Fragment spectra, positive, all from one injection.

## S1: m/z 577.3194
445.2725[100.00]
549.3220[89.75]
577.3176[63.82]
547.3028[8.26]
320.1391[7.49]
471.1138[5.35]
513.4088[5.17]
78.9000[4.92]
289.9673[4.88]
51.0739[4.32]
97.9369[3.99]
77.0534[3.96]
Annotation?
Unknown. RT 4378 s.

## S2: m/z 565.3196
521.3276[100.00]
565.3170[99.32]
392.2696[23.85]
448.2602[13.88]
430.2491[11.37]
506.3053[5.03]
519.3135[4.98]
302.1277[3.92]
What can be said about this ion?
No annotation. RT 4376 s.

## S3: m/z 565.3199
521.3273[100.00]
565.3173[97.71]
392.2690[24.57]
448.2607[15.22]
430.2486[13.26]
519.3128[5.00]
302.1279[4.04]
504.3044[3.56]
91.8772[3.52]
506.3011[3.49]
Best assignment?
No annotation. RT 4386 s.

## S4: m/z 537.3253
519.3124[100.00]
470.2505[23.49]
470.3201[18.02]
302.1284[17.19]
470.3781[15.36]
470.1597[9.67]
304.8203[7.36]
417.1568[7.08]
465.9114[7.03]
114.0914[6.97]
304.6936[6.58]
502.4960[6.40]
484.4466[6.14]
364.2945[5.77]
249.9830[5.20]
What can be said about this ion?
No annotation. RT 4374 s.

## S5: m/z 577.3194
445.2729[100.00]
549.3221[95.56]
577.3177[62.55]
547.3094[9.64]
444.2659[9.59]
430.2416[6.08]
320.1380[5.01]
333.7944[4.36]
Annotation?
Unassigned. RT 4380 s.

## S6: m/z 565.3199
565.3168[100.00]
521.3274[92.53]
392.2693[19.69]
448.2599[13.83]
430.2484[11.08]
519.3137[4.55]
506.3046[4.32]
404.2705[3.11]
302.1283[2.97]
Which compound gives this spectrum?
No confident match or formula. RT 4380 s.

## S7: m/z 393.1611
174.0549[100.00] C10H8NO2+
276.1017[87.08] C18H14NO2+ loss of C8H7N
393.1605[20.42] C26H21N2O2+ precursor
146.0603[15.79] C9H8NO+
347.1552[9.25] C25H19N2+ loss of CH2O2
349.1707[8.58] C25H21N2+ loss of CO2
220.1117[7.64] C16H14N+ loss of C10H7NO2
326.1958[6.82]
250.2879[6.05]
What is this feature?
C26H21N2O2+; most likely C26H20N2O2 as [M+H]+. No structure assigned. Class: Indoles and derivatives. Confidence 0.86. RT 4379 s.

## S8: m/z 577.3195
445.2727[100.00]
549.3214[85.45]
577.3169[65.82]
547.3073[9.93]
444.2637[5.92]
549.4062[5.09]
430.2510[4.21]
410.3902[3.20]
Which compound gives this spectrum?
Unassigned. RT 4386 s.

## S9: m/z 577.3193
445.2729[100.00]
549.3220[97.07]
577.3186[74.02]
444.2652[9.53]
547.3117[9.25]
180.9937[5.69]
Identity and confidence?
Not annotated. RT 4377 s.

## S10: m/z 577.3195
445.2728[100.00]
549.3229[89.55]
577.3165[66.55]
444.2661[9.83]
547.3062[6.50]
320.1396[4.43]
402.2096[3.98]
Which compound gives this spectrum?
No confident match or formula. RT 4383 s.

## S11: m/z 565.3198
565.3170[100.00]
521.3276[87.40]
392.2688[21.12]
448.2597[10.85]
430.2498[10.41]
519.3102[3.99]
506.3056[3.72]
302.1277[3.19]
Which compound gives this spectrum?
Unknown. RT 4369 s.

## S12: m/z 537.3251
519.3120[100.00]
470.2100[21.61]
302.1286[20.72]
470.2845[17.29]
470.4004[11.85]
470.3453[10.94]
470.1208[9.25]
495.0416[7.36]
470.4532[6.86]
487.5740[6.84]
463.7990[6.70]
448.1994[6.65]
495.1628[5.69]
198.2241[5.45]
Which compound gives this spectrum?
No confident match or formula. RT 4376 s.

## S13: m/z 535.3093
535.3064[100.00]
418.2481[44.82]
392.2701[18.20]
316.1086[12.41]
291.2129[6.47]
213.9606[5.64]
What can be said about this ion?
No annotation. RT 4369 s.

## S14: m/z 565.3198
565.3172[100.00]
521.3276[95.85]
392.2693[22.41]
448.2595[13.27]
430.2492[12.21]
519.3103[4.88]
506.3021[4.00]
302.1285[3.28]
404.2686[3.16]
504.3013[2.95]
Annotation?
Not annotated. RT 4373 s.

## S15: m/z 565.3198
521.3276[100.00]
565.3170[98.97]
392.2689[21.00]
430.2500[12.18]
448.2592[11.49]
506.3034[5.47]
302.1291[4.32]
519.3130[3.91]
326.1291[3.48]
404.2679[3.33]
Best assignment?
Unknown. RT 4381 s.

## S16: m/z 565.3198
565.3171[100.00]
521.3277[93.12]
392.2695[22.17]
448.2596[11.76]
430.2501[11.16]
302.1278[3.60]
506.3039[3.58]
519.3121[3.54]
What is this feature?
Unknown. RT 4370 s.

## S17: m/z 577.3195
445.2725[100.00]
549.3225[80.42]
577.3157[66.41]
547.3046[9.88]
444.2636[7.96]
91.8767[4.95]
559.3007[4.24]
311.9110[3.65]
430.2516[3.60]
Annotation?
Unknown. RT 4384 s.

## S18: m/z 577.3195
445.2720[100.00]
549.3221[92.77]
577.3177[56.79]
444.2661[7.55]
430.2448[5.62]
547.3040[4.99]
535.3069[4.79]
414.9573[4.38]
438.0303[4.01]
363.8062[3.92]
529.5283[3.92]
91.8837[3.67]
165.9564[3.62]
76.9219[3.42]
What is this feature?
No confident match or formula. RT 4381 s.

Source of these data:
Source: Streptomyces coelicolor
Mass spectrometer: Diones UltiMate 3000
Preparation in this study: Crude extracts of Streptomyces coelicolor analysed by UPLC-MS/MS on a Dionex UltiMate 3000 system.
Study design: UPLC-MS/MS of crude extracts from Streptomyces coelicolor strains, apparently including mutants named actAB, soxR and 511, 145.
Dataset: Streptomyces data August 2019
